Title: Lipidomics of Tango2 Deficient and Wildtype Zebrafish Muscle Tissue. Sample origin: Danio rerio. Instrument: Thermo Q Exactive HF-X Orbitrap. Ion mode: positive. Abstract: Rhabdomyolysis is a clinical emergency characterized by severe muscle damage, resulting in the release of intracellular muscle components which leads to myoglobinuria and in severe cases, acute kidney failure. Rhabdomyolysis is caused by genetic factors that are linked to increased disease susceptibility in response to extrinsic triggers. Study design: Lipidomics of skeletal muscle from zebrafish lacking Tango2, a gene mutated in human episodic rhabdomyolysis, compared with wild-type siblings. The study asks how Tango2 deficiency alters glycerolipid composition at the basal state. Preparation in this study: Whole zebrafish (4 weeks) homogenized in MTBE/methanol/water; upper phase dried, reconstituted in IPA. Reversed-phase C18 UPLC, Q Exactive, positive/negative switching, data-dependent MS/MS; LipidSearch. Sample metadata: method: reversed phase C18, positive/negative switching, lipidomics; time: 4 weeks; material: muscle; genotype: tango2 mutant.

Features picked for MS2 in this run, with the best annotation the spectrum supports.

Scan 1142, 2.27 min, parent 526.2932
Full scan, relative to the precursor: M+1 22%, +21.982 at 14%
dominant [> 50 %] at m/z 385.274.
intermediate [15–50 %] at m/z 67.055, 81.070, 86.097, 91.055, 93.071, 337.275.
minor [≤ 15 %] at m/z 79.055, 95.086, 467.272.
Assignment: lysophosphatidylethanolamine; LPE 22:6; C27H44NO7P; [M+H]+.
Peak assignments: m/z 67.055 C5H7+ | m/z 79.055 C6H7+ | m/z 81.070 C6H9+ | m/z 91.055 C7H7+ | m/z 93.071 C7H9+ | m/z 95.086 C7H11+ | m/z 337.275 C21H37O3+ | m/z 385.274 C25H37O3+

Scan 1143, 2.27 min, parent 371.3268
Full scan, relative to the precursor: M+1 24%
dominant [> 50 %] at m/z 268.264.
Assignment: Composition C21H43N2O3+; not identified further. (p = 1.00).
Peak assignments: m/z 268.264 C17H34NO+

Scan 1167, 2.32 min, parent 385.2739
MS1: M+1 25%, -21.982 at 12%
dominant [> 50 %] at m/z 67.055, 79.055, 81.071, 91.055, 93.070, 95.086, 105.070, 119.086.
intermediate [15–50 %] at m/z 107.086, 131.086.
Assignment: Composition C25H37O3+; not identified further. (p = 0.99).
Peak assignments: m/z 67.055 C5H7+ | m/z 79.055 C6H7+ | m/z 81.071 C6H9+ | m/z 91.055 C7H7+ | m/z 93.070 C7H9+ | m/z 95.086 C7H11+ | m/z 105.070 C8H9+ | m/z 107.086 C8H11+ | m/z 119.086 C9H11+ | m/z 131.086 C10H11+

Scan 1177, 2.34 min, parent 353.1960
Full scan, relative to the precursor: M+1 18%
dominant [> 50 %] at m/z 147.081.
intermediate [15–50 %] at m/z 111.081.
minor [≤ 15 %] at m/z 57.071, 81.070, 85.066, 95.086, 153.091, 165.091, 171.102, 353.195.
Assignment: Composition C19H29O6+; not identified further. (p = 0.98).
Peak assignments: m/z 57.071 C4H9+ | m/z 81.070 C6H9+ | m/z 85.066 C5H9O+ | m/z 95.086 C7H11+ | m/z 111.081 C7H11O+ | m/z 147.081 C10H11O+ | m/z 153.091 C9H13O2+ | m/z 165.091 C10H13O2+ | m/z 171.102 C9H15O3+ | m/z 353.195 C19H29O6+ (precursor)

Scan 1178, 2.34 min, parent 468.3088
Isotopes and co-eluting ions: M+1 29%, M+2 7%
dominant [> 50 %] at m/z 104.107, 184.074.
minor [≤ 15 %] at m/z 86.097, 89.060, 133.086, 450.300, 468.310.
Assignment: [M+H]+ of LPC 14:0, C22H46NO7P (rule-based lipid annotation).
Peak assignments: m/z 86.097 C5H12N+ | m/z 89.060 C4H9O2+ | m/z 104.107 C5H14NO+ | m/z 133.086 C6H13O3+ | m/z 184.074 C5H15NO4P+ | m/z 450.300 C22H45NO6P+ (loss of H2O) | m/z 468.310 C22H47NO7P+ (precursor)

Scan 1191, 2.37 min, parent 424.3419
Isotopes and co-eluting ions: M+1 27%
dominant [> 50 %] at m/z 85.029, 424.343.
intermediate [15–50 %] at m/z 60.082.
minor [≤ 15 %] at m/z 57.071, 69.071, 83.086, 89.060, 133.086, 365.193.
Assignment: Composition C25H46NO4+; not identified further. (p = 1.00).
Peak assignments: m/z 57.071 C4H9+ | m/z 60.082 C3H10N+ | m/z 69.071 C5H9+ | m/z 83.086 C6H11+ | m/z 85.029 C4H5O2+ | m/z 424.343 C25H46NO4+ (precursor)

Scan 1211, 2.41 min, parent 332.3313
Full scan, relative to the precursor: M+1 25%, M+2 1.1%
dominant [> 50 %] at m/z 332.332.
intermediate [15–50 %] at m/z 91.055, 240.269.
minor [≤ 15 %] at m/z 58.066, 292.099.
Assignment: Benzyl-dimethyl-tetradecylammonium, CCCCCCCCCCCCCC[N+](C)(C)Cc1ccccc1 or a close isomer (C23H42N, [M]+). Likely class: Benzene and substituted derivatives. (p = 0.96).
Peak assignments: m/z 58.066 C3H8N+ | m/z 91.055 C7H7+ | m/z 240.269 C16H34N+ (loss of C7H8) | m/z 332.332 C23H42N+ (precursor)
Structure candidates for C23H42N [M]+, most likely first: 96% Benzyl-dimethyl-tetradecylammonium, CCCCCCCCCCCCCC[N+](C)(C)Cc1ccccc1 | 4% none of these

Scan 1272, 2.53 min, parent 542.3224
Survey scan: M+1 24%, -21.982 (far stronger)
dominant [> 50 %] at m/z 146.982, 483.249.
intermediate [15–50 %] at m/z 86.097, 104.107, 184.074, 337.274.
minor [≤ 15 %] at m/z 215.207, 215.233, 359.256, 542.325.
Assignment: C26H50NNaO7P+; most likely C26H50NO7P as [M+Na]+. No structure assigned. Likely class: Glycerophospholipids. (p = 0.97).
Peak assignments: m/z 86.097 C5H12N+ | m/z 104.107 C5H14NO+ | m/z 146.982 C2H5NaO4P+ | m/z 337.274 C19H38NaO3+ | m/z 483.249 C23H41NaO7P+ (loss of C3H9N) | m/z 542.325 C26H50NNaO7P+ (precursor)

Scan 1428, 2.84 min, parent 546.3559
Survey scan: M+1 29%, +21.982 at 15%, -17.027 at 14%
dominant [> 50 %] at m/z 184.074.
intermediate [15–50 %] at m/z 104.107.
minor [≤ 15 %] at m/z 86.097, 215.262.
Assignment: Lipid: LPC 20:3 (C28H52NO7P, [M+H]+). The chain is known only by its carbons and double bonds.
Peak assignments: m/z 86.097 C5H12N+ | m/z 104.107 C5H14NO+ | m/z 184.074 C5H15NO4P+

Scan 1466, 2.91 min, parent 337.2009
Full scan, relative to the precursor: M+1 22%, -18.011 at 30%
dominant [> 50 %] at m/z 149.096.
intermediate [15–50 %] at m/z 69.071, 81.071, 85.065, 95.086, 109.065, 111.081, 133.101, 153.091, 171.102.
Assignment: Composition C19H29O5+; not identified further. May be an in-source fragment. (p = 0.99).
Peak assignments: m/z 69.071 C5H9+ | m/z 81.071 C6H9+ | m/z 85.065 C5H9O+ | m/z 95.086 C7H11+ | m/z 109.065 C7H9O+ | m/z 111.081 C7H11O+ | m/z 133.101 C10H13+ | m/z 149.096 C10H13O+ | m/z 153.091 C9H13O2+ | m/z 171.102 C9H15O3+

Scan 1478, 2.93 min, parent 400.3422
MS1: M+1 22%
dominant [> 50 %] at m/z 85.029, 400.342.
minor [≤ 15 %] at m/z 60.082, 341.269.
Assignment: Composition C23H46NO4+; not identified further. (p = 1.00).
Peak assignments: m/z 60.082 C3H10N+ | m/z 85.029 C4H5O2+ | m/z 400.342 C23H46NO4+ (precursor)

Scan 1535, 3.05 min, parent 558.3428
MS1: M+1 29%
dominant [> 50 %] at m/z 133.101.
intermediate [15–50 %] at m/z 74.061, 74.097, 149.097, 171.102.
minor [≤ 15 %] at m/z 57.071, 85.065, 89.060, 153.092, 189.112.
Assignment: Level 4: C32H48NO7+.
Peak assignments: m/z 57.071 C4H9+ | m/z 74.061 C3H8NO+ | m/z 74.097 C4H12N+ | m/z 85.065 C5H9O+ | m/z 133.101 C10H13+ | m/z 149.097 C10H13O+ | m/z 153.092 C9H13O2+ | m/z 171.102 C9H15O3+ | m/z 189.112 C9H17O4+

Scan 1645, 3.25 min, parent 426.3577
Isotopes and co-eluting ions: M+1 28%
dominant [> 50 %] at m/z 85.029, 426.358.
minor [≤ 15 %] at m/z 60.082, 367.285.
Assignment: Composition C25H48NO4+; not identified further. Likely class: Fatty Acyls. (p = 1.00).
Peak assignments: m/z 60.082 C3H10N+ | m/z 85.029 C4H5O2+ | m/z 367.285 C22H39O4+ (loss of C3H9N) | m/z 426.358 C25H48NO4+ (precursor)

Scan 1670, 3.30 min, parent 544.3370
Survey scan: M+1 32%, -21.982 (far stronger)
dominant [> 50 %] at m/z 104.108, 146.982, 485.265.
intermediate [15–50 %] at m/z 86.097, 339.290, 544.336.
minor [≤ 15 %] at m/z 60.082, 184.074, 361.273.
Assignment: LPC 18:1, C26H52NO7P, [M+Na]+ (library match).
Peak assignments: m/z 86.097 C5H12N+ | m/z 104.108 C5H14NO+ | m/z 146.982 C2H5NaO4P+ | m/z 339.290 C21H39O3+ | m/z 485.265 C23H43NaO7P+ (loss of C3H9N) | m/z 544.336 C26H52NNaO7P+ (precursor)

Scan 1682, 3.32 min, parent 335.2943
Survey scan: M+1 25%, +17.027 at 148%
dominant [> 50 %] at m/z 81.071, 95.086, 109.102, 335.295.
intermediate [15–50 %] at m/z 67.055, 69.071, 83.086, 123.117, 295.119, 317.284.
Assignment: Level 3: related to FA 20:3, with +C2H4 (+28.0313 Da). 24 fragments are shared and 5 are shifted. Ion C22H39O2+, neutral C22H38O2. Suggests C2H4 more (chain two carbons longer, or two methyls). The scaffold is a hypothesis.
Peak assignments: m/z 67.055 C5H7+ | m/z 69.071 C5H9+ | m/z 81.071 C6H9+ | m/z 83.086 C6H11+ | m/z 95.086 C7H11+ | m/z 109.102 C8H13+ | m/z 123.117 C9H15+ | m/z 317.284 C22H37O+ (loss of H2O) | m/z 335.295 C22H39O2+ (precursor)

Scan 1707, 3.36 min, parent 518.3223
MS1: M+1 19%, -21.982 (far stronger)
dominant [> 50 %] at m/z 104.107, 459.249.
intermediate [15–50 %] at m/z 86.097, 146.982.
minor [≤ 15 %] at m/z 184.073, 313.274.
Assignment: C24H50NO7P, seen as [M+Na]+: LPC 16:0. The spectrum gives chain length, not branching or attachment site. Belongs to lysophosphatidylcholine.
Peak assignments: m/z 86.097 C5H12N+ | m/z 104.107 C5H14NO+ | m/z 146.982 C2H5NaO4P+ | m/z 313.274 C19H37O3+ | m/z 459.249 C21H41NaO7P+ (loss of C3H9N)

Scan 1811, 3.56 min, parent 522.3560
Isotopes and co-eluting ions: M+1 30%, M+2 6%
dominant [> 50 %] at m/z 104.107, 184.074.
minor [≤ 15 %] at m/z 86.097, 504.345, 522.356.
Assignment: Lipid: LPC 18:1 (C26H52NO7P, [M+H]+).
Peak assignments: m/z 86.097 C5H12N+ | m/z 104.107 C5H14NO+ | m/z 184.074 C5H15NO4P+ | m/z 504.345 C26H51NO6P+ (loss of H2O) | m/z 522.356 C26H53NO7P+ (precursor)

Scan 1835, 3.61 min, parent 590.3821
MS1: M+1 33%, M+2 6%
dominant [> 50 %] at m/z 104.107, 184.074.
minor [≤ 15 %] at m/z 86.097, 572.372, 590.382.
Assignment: C30H57NO8P+; most likely C30H56NO8P as [M+H]+. No structure assigned. Likely class: Glycerophospholipids. (p = 0.97).
Peak assignments: m/z 86.097 C5H12N+ | m/z 104.107 C5H14NO+ | m/z 184.074 C5H15NO4P+ | m/z 572.372 C30H55NO7P+ (loss of H2O) | m/z 590.382 C30H57NO8P+ (precursor)
Structure candidates for C30H56NO8P [M+H]+, most likely first: 14% CCCCCc1oc(CCCCCCCCCCC(=O)OCC(O)COP(=O)([O-])OCC[N+](C)(C)C)c(C)c1C (in silico) | 6% CCCCCc1oc(CCCCCCCCCCC(=O)OC(CO)COP(=O)([O-])OCC[N+](C)(C)C)c(C)c1C (in silico) | 80% none of these

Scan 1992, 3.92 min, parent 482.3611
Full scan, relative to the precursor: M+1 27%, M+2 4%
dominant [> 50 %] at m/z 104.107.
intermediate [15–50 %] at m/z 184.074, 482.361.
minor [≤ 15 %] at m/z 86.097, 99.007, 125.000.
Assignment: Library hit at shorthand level: LPC O-16:0 | C24H52NO6P | [M+H]+.
Peak assignments: m/z 86.097 C5H12N+ | m/z 104.107 C5H14NO+ | m/z 125.000 C2H6O4P+ | m/z 184.074 C5H15NO4P+ | m/z 482.361 C24H53NO6P+ (precursor)

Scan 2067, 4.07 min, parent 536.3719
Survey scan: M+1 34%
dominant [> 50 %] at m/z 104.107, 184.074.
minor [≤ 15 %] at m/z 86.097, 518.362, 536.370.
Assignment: Fragments are those of a lysophosphatidylcholine. Mass fits LPC 19:1, C27H54NO7P, as [M+H]+. Double-bond position and branching are not determined.
Peak assignments: m/z 86.097 C5H12N+ | m/z 104.107 C5H14NO+ | m/z 184.074 C5H15NO4P+ | m/z 518.362 C27H53NO6P+ (loss of H2O) | m/z 536.370 C27H55NO7P+ (precursor)

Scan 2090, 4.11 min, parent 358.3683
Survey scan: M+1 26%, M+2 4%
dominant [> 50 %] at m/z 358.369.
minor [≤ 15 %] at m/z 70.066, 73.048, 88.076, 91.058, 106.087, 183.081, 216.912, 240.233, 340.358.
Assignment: Composition C22H48NO2+; not identified further. (p = 0.95).
Peak assignments: m/z 70.066 C4H8N+ | m/z 88.076 C4H10NO+ | m/z 106.087 C4H12NO2+ | m/z 340.358 C22H46NO+ (loss of H2O) | m/z 358.369 C22H48NO2+ (precursor)
Structure candidates for C22H47NO2 [M+H]+, most likely first: 30% Stearyldiethanolamine, CCCCCCCCCCCCCCCCCCN(CCO)CCO | 70% none of these

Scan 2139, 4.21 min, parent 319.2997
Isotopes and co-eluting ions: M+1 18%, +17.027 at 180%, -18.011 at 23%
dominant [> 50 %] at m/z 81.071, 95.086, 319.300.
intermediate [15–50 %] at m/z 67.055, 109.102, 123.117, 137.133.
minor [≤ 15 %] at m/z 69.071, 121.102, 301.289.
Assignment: Composition C22H39O+; not identified further. Likely class: Fatty Acyls. (p = 1.00).
Peak assignments: m/z 67.055 C5H7+ | m/z 69.071 C5H9+ | m/z 81.071 C6H9+ | m/z 95.086 C7H11+ | m/z 109.102 C8H13+ | m/z 121.102 C9H13+ | m/z 123.117 C9H15+ | m/z 137.133 C10H17+ | m/z 301.289 C22H37+ (loss of H2O) | m/z 319.300 C22H39O+ (precursor)

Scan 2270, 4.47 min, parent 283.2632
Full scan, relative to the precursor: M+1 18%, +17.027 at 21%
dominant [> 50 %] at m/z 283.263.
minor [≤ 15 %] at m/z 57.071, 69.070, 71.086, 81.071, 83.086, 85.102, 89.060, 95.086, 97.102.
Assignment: Composition C18H35O2+; not identified further. (p = 1.00).
Peak assignments: m/z 57.071 C4H9+ | m/z 69.070 C5H9+ | m/z 71.086 C5H11+ | m/z 81.071 C6H9+ | m/z 83.086 C6H11+ | m/z 85.102 C6H13+ | m/z 95.086 C7H11+ | m/z 97.102 C7H13+ | m/z 283.263 C18H35O2+ (precursor)
Structure candidates for C18H36O3 [M+H-H2O]+, most likely first: 14% 2-Hydroxyethyl palmitate, CCCCCCCCCCCCCCCC(=O)OCCO | 86% none of these

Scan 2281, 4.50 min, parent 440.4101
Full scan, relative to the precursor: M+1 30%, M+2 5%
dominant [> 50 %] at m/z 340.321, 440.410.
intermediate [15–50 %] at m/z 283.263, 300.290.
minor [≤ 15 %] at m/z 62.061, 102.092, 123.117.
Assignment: C27H54NO3+; most likely C27H53NO3 as [M+H]+. No structure assigned. Likely class: Fatty Acyls. (p = 0.98).
Peak assignments: m/z 62.061 C2H8NO+ | m/z 102.092 C5H12NO+ | m/z 123.117 C9H15+ | m/z 283.263 C18H35O2+ | m/z 340.321 C21H42NO2+ | m/z 440.410 C27H54NO3+ (precursor)
Structure candidates for C27H53NO3 [M+H]+, most likely first: 20% CCCCCCCCCCCCCCCC(=O)OCCN1C(C)(C)CC(O)CC1(C)C (in silico) | 80% none of these

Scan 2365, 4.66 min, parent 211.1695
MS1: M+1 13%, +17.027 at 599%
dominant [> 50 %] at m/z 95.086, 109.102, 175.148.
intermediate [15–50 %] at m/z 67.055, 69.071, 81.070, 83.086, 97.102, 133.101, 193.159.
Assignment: Composition C13H23O2+; not identified further. (p = 1.00).
Peak assignments: m/z 67.055 C5H7+ | m/z 69.071 C5H9+ | m/z 81.070 C6H9+ | m/z 83.086 C6H11+ | m/z 95.086 C7H11+ | m/z 97.102 C7H13+ | m/z 109.102 C8H13+ | m/z 133.101 C10H13+ (loss of C3H10O2) | m/z 175.148 C13H19+ (loss of 2 H2O) | m/z 193.159 C13H21O+ (loss of H2O)

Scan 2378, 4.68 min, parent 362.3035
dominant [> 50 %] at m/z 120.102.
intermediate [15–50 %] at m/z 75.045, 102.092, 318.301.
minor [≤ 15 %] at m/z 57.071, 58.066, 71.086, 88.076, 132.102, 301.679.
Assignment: Composition C21H41NNaO2+; not identified further. Another ion of the same compound would help confirm this. (p = 0.93).
Peak assignments: m/z 57.071 C4H9+ | m/z 58.066 C3H8N+ | m/z 71.086 C5H11+ | m/z 75.045 C3H7O2+ | m/z 88.076 C4H10NO+ | m/z 102.092 C5H12NO+ | m/z 120.102 C5H14NO2+ | m/z 132.102 C6H14NO2+

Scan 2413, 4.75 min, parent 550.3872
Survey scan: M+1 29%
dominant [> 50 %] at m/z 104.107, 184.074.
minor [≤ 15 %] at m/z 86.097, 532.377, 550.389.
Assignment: [M+H]+ of LPC 20:1, C28H56NO7P (rule-based lipid annotation).
Peak assignments: m/z 86.097 C5H12N+ | m/z 104.107 C5H14NO+ | m/z 184.074 C5H15NO4P+ | m/z 550.389 C28H57NO7P+ (precursor)

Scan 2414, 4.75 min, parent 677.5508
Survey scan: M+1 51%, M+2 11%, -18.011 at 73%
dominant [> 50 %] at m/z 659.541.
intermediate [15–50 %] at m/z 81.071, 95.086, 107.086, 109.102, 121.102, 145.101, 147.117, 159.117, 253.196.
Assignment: Formula C45H72O4 ([M+H]+), rings plus double bonds: 10. No structure assigned.
Peak assignments: m/z 81.071 C6H9+ | m/z 95.086 C7H11+ | m/z 107.086 C8H11+ | m/z 109.102 C8H13+ | m/z 121.102 C9H13+ | m/z 145.101 C11H13+ | m/z 147.117 C11H15+ | m/z 159.117 C12H15+ | m/z 253.196 C19H25+ | m/z 659.541 C45H71O3+ (loss of H2O)

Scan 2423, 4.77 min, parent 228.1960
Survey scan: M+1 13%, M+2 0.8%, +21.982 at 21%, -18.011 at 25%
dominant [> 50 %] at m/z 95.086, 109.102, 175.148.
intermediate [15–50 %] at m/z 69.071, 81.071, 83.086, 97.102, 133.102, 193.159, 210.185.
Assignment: Composition C13H26NO2+; not identified further. Likely class: Fatty Acyls. (p = 1.00).
Peak assignments: m/z 69.071 C5H9+ | m/z 81.071 C6H9+ | m/z 83.086 C6H11+ | m/z 95.086 C7H11+ | m/z 97.102 C7H13+ | m/z 109.102 C8H13+ | m/z 133.102 C10H13+ (loss of C3H13NO2) | m/z 175.148 C13H19+ (loss of 2 H2O + NH3) | m/z 193.159 C13H21O+ (loss of H2O + NH3) | m/z 210.185 C13H24NO+ (loss of H2O)

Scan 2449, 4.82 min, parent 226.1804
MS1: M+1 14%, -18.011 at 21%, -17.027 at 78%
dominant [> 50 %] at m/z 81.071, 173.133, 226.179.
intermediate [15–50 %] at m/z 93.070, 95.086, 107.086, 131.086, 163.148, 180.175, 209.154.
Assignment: Level 3: related to the [M+H-H2O]+ ion of Brassylic acid, O=C(O)CCCCCCCCCCCC(=O)O, with +HN -O (-0.9840 Da). (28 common, 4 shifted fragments) That gives C13H24NO2+. Most simply O replaced by NH (such as acid to amide), position undetermined. The link is tentative.
Peak assignments: m/z 81.071 C6H9+ | m/z 93.070 C7H9+ | m/z 95.086 C7H11+ | m/z 107.086 C8H11+ | m/z 131.086 C10H11+ (loss of C3H13NO2) | m/z 163.148 C12H19+ (loss of CH5NO2) | m/z 173.133 C13H17+ (loss of 2 H2O + NH3) | m/z 180.175 C12H22N+ (loss of CH2O2) | m/z 209.154 C13H21O2+ (loss of NH3) | m/z 226.179 C13H24NO2+ (precursor)

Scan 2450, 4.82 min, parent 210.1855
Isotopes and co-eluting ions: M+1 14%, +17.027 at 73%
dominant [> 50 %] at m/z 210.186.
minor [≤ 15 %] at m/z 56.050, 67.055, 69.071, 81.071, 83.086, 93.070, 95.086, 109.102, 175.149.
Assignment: Composition C13H24NO+; not identified further. (p = 0.99).
Peak assignments: m/z 56.050 C3H6N+ | m/z 67.055 C5H7+ | m/z 69.071 C5H9+ | m/z 81.071 C6H9+ | m/z 83.086 C6H11+ | m/z 93.070 C7H9+ | m/z 95.086 C7H11+ | m/z 109.102 C8H13+ | m/z 175.149 C13H19+ (loss of H2O + NH3) | m/z 210.186 C13H24NO+ (precursor)

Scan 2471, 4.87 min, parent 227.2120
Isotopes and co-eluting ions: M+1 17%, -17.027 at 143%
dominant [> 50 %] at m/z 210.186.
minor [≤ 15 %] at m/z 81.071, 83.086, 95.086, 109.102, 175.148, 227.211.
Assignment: Composition C13H27N2O+; not identified further. (p = 0.95).
Peak assignments: m/z 81.071 C6H9+ | m/z 83.086 C6H11+ | m/z 95.086 C7H11+ | m/z 109.102 C8H13+ | m/z 210.186 C13H24NO+ (loss of NH3) | m/z 227.211 C13H27N2O+ (precursor)

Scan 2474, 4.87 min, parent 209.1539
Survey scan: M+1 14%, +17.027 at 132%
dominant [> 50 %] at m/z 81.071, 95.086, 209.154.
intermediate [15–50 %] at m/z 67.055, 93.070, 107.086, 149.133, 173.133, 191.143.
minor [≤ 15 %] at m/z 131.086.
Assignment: Composition C13H21O2+; not identified further. (p = 1.00).
Peak assignments: m/z 67.055 C5H7+ | m/z 81.071 C6H9+ | m/z 93.070 C7H9+ | m/z 95.086 C7H11+ | m/z 107.086 C8H11+ | m/z 131.086 C10H11+ (loss of C3H10O2) | m/z 149.133 C11H17+ (loss of C2H4O2) | m/z 173.133 C13H17+ (loss of 2 H2O) | m/z 191.143 C13H19O+ (loss of H2O) | m/z 209.154 C13H21O2+ (precursor)

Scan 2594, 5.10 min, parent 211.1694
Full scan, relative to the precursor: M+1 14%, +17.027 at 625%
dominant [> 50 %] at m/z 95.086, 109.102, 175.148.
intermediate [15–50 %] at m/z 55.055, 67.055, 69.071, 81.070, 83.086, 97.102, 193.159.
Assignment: Composition C13H23O2+; not identified further. (p = 1.00).
Peak assignments: m/z 55.055 C4H7+ | m/z 67.055 C5H7+ | m/z 69.071 C5H9+ | m/z 81.070 C6H9+ | m/z 83.086 C6H11+ | m/z 95.086 C7H11+ | m/z 97.102 C7H13+ | m/z 109.102 C8H13+ | m/z 175.148 C13H19+ (loss of 2 H2O) | m/z 193.159 C13H21O+ (loss of H2O)

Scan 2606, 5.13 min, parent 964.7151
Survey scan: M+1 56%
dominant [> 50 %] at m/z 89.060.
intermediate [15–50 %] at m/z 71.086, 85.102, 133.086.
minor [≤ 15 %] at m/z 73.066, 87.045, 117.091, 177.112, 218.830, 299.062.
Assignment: C48H102NO17+; most likely C48H98O17 as [M+NH4]+. No structure assigned. (p = 0.94).
Peak assignments: m/z 71.086 C5H11+ | m/z 73.066 C4H9O+ | m/z 85.102 C6H13+ | m/z 87.045 C4H7O2+ | m/z 89.060 C4H9O2+ | m/z 117.091 C6H13O2+ | m/z 133.086 C6H13O3+ | m/z 177.112 C8H17O4+ | m/z 299.062 C9H15O11+
Structure candidates for C48H98O17 [M+NH4]+, most likely first: 30% CCCCCCCCCCCCCCCCOCCOCCOCCOCCOCCOCCOCCOCCOCCOCCOCCOCCOCCOCCOCCOCCO | 70% none of these

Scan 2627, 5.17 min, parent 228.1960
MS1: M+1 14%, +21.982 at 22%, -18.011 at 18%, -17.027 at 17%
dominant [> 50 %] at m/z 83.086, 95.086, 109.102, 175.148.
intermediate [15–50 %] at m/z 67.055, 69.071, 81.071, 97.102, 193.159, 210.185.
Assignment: Composition C13H26NO2+; not identified further. (p = 1.00).
Peak assignments: m/z 67.055 C5H7+ | m/z 69.071 C5H9+ | m/z 81.071 C6H9+ | m/z 83.086 C6H11+ | m/z 95.086 C7H11+ | m/z 97.102 C7H13+ | m/z 109.102 C8H13+ | m/z 175.148 C13H19+ (loss of 2 H2O + NH3) | m/z 193.159 C13H21O+ (loss of H2O + NH3) | m/z 210.185 C13H24NO+ (loss of H2O)

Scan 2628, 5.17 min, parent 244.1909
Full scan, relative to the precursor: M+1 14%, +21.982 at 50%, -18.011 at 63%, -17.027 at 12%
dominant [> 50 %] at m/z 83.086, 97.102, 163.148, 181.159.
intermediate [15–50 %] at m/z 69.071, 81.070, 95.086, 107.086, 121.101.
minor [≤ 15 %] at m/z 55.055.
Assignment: Composition C13H26NO3+; not identified further. (p = 1.00).
Peak assignments: m/z 55.055 C4H7+ | m/z 69.071 C5H9+ | m/z 81.070 C6H9+ | m/z 83.086 C6H11+ | m/z 95.086 C7H11+ | m/z 97.102 C7H13+ | m/z 107.086 C8H11+ | m/z 121.101 C9H13+ | m/z 163.148 C12H19+ (loss of CH7NO3) | m/z 181.159 C12H21O+ (loss of CH5NO2)

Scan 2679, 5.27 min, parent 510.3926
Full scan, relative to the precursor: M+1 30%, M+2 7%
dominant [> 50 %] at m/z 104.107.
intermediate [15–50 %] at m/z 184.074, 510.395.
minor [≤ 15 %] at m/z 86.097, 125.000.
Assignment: [M+H]+ of LPC O-18:0, C26H56NO6P; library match, given at the level the spectrum supports. The spectrum gives chain length, not branching or attachment site. Belongs to ether lysophosphatidylcholine.
Peak assignments: m/z 86.097 C5H12N+ | m/z 104.107 C5H14NO+ | m/z 125.000 C2H6O4P+ | m/z 184.074 C5H15NO4P+ | m/z 510.395 C26H57NO6P+ (precursor)
